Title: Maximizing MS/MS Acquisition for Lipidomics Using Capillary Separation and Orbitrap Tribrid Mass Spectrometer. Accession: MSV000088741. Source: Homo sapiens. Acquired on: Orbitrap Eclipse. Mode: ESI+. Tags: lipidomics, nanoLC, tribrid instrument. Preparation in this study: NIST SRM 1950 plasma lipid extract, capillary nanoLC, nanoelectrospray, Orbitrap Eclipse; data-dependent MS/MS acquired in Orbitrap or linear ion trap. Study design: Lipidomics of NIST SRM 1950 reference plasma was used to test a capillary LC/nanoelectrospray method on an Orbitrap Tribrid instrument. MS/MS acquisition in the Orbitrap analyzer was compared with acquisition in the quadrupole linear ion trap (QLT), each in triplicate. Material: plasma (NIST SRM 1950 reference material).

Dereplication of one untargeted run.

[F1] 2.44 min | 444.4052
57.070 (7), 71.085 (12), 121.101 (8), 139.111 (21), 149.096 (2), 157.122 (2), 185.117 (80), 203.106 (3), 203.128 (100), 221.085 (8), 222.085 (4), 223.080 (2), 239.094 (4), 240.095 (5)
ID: Peaks explained: 203.128 C10H19O4+, 185.117 C10H17O3+, 139.111 C9H15O+. The ion is C26H54NO4+. Class: Fatty Acyls. Estimated probability 1.00.

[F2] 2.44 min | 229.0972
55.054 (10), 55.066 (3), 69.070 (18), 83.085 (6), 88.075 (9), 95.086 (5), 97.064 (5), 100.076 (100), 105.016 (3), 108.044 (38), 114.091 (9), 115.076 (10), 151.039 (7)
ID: The ion is best explained as C13H13N2O2+.

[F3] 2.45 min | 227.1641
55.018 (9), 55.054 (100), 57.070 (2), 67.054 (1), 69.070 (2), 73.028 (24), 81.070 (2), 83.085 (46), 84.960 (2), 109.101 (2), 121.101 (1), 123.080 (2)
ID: The ion is C13H23O3+. Estimated probability 0.99.

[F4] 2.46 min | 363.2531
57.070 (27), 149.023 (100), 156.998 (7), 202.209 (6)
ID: Peaks explained: 149.023 C8H5O3+, 57.070 C4H9+. Ion C22H35O4+, likely [M+H]+ of C22H34O4; structure open. Class: Benzene and substituted derivatives. Estimated probability 0.90.
Ranked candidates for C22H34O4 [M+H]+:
0.30 Diheptyl phthalate, CCCCCCCOC(=O)c1ccccc1C(=O)OCCCCCCC
0.14 Diisoheptyl phthalate, CC(C)CCCCOC(=O)c1ccccc1C(=O)OCCCCC(C)C
0.04 Hexyl octyl phthalate, CCCCCCCCOC(=O)c1ccccc1C(=O)OCCCCCC
0.04 2-tetradecoxycarbonylbenzoic acid, CCCCCCCCCCCCCCOC(=O)c1ccccc1C(=O)O
0.04 2-(12-methyltridecoxycarbonyl)benzoic acid, CC(C)CCCCCCCCCCCOC(=O)c1ccccc1C(=O)O
0.44 other

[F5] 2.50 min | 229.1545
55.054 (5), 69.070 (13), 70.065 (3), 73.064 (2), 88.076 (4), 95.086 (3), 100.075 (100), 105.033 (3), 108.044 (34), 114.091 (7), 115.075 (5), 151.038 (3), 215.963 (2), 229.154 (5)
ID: Ion formula probably C11H21N2O3+. Estimated probability 0.81.

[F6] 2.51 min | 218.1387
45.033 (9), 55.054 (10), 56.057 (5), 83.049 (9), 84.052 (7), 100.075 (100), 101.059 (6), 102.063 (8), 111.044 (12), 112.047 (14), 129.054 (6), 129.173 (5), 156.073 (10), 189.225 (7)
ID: Fragments: 111.044 C6H7O2+, 100.075 C5H10NO+. The ion is C10H20NO4+. Estimated probability 1.00.

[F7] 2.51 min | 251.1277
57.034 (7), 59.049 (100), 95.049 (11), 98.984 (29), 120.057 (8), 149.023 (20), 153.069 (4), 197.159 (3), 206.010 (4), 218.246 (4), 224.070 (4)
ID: Ion C14H19O4+, likely [M+H]+ of C14H18O4; structure open. Estimated probability 0.94.
Ranked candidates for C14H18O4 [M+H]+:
0.28 Dipropyl phthalate, CCCOC(=O)c1ccccc1C(=O)OCCC
0.06 CC1COC(c2ccc(C3OCC(C)O3)cc2)O1
0.03 ethyl 2-(4-acetylphenoxy)-2-methylpropanoate, CCOC(=O)C(C)(C)Oc1ccc(C(C)=O)cc1
0.03 CC(C)(O)C(=O)c1ccc(C(=O)C(C)(C)O)cc1
0.60 other

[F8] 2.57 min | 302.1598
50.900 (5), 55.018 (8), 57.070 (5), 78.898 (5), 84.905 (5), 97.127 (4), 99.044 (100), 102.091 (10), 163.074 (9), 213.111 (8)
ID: Main product ions: 163.074 C10H11O2+, 99.044 C5H7O2+. Ion C14H24NO6+, likely [M+NH4]+ of C14H20O6; structure open. Estimated probability 0.94.

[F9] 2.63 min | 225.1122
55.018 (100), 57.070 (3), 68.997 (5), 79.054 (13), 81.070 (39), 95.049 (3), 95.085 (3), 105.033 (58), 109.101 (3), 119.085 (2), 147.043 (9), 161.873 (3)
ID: The ion is C12H17O4+. Estimated probability 0.99.

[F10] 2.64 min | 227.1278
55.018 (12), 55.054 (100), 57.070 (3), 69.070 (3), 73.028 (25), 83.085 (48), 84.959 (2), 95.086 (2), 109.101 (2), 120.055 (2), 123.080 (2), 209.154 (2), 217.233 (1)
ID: The ion is C12H19O4+. Estimated probability 1.00.

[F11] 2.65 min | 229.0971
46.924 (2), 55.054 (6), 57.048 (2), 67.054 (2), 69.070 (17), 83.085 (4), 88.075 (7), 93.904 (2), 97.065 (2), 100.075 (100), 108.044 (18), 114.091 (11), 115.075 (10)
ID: Level 4: C13H13N2O2+.

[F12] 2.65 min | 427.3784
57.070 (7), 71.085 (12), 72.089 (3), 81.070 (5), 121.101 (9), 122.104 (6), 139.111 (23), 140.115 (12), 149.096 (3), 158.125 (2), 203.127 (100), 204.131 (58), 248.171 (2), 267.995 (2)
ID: Ion C26H51O4+, likely [M+H]+ of C26H50O4; structure open. Class: Fatty Acyls. Estimated probability 0.99.
Ranked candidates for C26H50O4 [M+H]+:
0.30 bis (2ethylhexyl) sebacate, CCCCC(CC)COC(=O)CCCCCCCCC(=O)OCC(CC)CCCC
0.18 Dioctyl sebacate, CCCCCCCCOC(=O)CCCCCCCCC(=O)OCCCCCCCC
0.05 bis(6-methylheptyl) decanedioate, CC(C)CCCCCOC(=O)CCCCCCCCC(=O)OCCCCCC(C)C
0.04 bis(2-ethylhexyl) 2-ethyloctanedioate, CCCCC(CC)COC(=O)CCCCCC(CC)C(=O)OCC(CC)CCCC
0.43 other

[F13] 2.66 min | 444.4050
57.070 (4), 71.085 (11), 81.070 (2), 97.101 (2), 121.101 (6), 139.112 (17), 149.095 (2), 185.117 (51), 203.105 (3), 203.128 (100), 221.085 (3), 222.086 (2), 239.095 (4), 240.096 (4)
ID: Ion C26H54NO4+, likely [M+NH4]+ of C26H50O4; structure open. Class: Fatty Acyls. Estimated probability 0.96.
Ranked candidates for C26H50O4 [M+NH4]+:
0.22 bis (2ethylhexyl) sebacate, CCCCC(CC)COC(=O)CCCCCCCCC(=O)OCC(CC)CCCC
0.08 Dioctyl sebacate, CCCCCCCCOC(=O)CCCCCCCCC(=O)OCCCCCCCC
0.70 other

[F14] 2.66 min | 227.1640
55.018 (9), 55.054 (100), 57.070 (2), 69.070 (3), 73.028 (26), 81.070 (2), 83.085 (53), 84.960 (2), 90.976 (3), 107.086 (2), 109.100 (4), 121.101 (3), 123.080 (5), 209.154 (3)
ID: The ion is C13H23O3+. Estimated probability 0.99.

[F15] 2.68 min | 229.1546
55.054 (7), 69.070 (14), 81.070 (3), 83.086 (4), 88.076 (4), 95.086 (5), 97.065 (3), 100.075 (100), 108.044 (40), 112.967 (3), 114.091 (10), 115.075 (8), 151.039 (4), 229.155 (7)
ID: Main product ions: 108.044 C6H6NO+, 100.075 C5H10NO+, 69.070 C5H9+. Ion formula probably C11H21N2O3+. Estimated probability 0.81.

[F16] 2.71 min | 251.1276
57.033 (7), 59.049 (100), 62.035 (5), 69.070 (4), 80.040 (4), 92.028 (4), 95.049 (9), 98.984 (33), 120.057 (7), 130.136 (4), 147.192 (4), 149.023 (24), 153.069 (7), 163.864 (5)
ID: Ion C14H19O4+, likely [M+H]+ of C14H18O4; structure open. Estimated probability 0.94.
Ranked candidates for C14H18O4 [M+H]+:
0.28 Dipropyl phthalate, CCCOC(=O)c1ccccc1C(=O)OCCC
0.06 CC1COC(c2ccc(C3OCC(C)O3)cc2)O1
0.03 ethyl 2-(4-acetylphenoxy)-2-methylpropanoate, CCOC(=O)C(C)(C)Oc1ccc(C(C)=O)cc1
0.03 CC(C)(O)C(=O)c1ccc(C(=O)C(C)(C)O)cc1
0.60 other

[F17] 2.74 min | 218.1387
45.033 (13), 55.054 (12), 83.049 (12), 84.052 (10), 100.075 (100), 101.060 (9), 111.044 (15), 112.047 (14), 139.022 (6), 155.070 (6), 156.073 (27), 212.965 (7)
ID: Fragments: 111.044 C6H7O2+, 100.075 C5H10NO+, 55.054 C4H7+, 45.033 C2H5O+. The ion is C10H20NO4+. Estimated probability 1.00.

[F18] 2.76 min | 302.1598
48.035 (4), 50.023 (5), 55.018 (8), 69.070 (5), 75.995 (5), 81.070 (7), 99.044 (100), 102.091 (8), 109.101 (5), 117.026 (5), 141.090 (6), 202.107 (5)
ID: Ion C14H24NO6+, likely [M+NH4]+ of C14H20O6; structure open. Estimated probability 0.92.

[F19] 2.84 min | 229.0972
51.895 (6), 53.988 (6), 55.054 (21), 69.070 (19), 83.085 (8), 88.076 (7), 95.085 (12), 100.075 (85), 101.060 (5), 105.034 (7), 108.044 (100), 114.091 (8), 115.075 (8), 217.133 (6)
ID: Fragment formulas: 108.044 C6H6NO+, 105.034 C7H5O+, 69.070 C5H9+, 55.054 C4H7+. Formula only (level 4): ion C13H13N2O2+; adduct uncertain.

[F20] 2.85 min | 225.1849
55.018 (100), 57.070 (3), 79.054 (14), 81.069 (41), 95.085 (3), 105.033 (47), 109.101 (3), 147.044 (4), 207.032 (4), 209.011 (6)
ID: The ion is C14H25O2+. Estimated probability 1.00.

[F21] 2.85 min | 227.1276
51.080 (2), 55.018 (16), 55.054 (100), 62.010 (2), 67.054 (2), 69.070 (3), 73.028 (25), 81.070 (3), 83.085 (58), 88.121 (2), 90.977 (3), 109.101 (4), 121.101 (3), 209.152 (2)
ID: Assigned ions: 83.085 C6H11+, 55.054 C4H7+. Ion C12H19O4+, likely [M+H]+ of C12H18O4; structure open. Estimated probability 0.98.
Ranked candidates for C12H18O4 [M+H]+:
0.49 1,6-Bis(acryloyloxy)hexane, C=CC(=O)OCCCCCCOC(=O)C=C
0.07 (3-methyl-5-prop-2-enoyloxypentyl) prop-2-enoate, C=CC(=O)OCCC(C)CCOC(=O)C=C
0.04 2-prop-2-enoyloxyhexyl prop-2-enoate, C=CC(=O)OCC(CCCC)OC(=O)C=C
0.04 5-prop-2-enoyloxyhexyl prop-2-enoate, C=CC(=O)OCCCCC(C)OC(=O)C=C
0.36 other

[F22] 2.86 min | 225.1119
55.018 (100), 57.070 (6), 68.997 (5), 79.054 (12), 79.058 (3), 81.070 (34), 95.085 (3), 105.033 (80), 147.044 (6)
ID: The ion is C12H17O4+. Estimated probability 0.99.

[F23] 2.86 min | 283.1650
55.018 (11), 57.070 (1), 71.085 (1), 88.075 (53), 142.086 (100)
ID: Ion formula probably C14H23N2O4+. Estimated probability 0.74.

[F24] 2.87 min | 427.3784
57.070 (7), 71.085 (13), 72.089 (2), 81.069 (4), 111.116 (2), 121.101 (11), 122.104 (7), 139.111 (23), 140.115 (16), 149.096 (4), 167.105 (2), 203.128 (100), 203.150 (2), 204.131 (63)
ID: Ion C26H51O4+, likely [M+H]+ of C26H50O4; structure open. Class: Fatty Acyls. Estimated probability 0.99.
Ranked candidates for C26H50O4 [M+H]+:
0.30 bis (2ethylhexyl) sebacate, CCCCC(CC)COC(=O)CCCCCCCCC(=O)OCC(CC)CCCC
0.18 Dioctyl sebacate, CCCCCCCCOC(=O)CCCCCCCCC(=O)OCCCCCCCC
0.05 bis(6-methylheptyl) decanedioate, CC(C)CCCCCOC(=O)CCCCCCCCC(=O)OCCCCCC(C)C
0.04 bis(2-ethylhexyl) 2-ethyloctanedioate, CCCCC(CC)COC(=O)CCCCCC(CC)C(=O)OCC(CC)CCCC
0.43 other

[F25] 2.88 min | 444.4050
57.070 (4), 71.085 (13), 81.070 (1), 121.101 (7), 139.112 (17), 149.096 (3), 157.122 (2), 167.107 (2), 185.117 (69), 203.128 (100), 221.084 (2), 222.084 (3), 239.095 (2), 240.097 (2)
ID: Ion C26H54NO4+, likely [M+NH4]+ of C26H50O4; structure open. Class: Fatty Acyls. Estimated probability 0.96.
Ranked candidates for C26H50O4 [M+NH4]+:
0.22 bis (2ethylhexyl) sebacate, CCCCC(CC)COC(=O)CCCCCCCCC(=O)OCC(CC)CCCC
0.08 Dioctyl sebacate, CCCCCCCCOC(=O)CCCCCCCCC(=O)OCCCCCCCC
0.70 other

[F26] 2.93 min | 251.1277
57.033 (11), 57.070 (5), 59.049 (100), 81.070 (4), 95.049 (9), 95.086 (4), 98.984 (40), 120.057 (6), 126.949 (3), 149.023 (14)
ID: Ion C14H19O4+, likely [M+H]+ of C14H18O4; structure open. Estimated probability 0.94.
Ranked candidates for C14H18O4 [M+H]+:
0.28 Dipropyl phthalate, CCCOC(=O)c1ccccc1C(=O)OCCC
0.06 CC1COC(c2ccc(C3OCC(C)O3)cc2)O1
0.03 ethyl 2-(4-acetylphenoxy)-2-methylpropanoate, CCOC(=O)C(C)(C)Oc1ccc(C(C)=O)cc1
0.03 CC(C)(O)C(=O)c1ccc(C(=O)C(C)(C)O)cc1
0.60 other

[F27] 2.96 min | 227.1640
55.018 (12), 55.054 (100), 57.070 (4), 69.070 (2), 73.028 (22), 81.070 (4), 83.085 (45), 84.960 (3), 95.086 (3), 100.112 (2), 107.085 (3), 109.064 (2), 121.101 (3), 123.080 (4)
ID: The ion is C13H23O3+. Estimated probability 0.99.

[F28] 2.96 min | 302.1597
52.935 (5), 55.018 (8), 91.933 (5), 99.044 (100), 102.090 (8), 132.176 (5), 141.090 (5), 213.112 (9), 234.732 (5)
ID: Ion C14H24NO6+, likely [M+NH4]+ of C14H20O6; structure open. Estimated probability 0.95.

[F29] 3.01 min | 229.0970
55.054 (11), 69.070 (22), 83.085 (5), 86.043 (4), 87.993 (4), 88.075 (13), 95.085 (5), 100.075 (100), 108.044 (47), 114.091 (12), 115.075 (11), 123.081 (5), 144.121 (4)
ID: Peaks explained: 108.044 C6H6NO+, 69.070 C5H9+, 55.054 C4H7+. Formula only (level 4): ion C13H13N2O2+; adduct uncertain.

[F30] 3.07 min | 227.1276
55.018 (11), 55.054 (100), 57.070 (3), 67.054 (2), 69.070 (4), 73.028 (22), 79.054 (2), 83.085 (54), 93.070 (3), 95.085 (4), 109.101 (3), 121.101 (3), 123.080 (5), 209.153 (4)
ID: Fragments: 83.085 C6H11+, 55.054 C4H7+. Ion C12H19O4+, likely [M+H]+ of C12H18O4; structure open. Estimated probability 0.98.
Ranked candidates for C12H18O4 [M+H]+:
0.48 1,6-Bis(acryloyloxy)hexane, C=CC(=O)OCCCCCCOC(=O)C=C
0.07 (3-methyl-5-prop-2-enoyloxypentyl) prop-2-enoate, C=CC(=O)OCCC(C)CCOC(=O)C=C
0.04 2-prop-2-enoyloxyhexyl prop-2-enoate, C=CC(=O)OCC(CCCC)OC(=O)C=C
0.04 5-prop-2-enoyloxyhexyl prop-2-enoate, C=CC(=O)OCCCCC(C)OC(=O)C=C
0.37 other
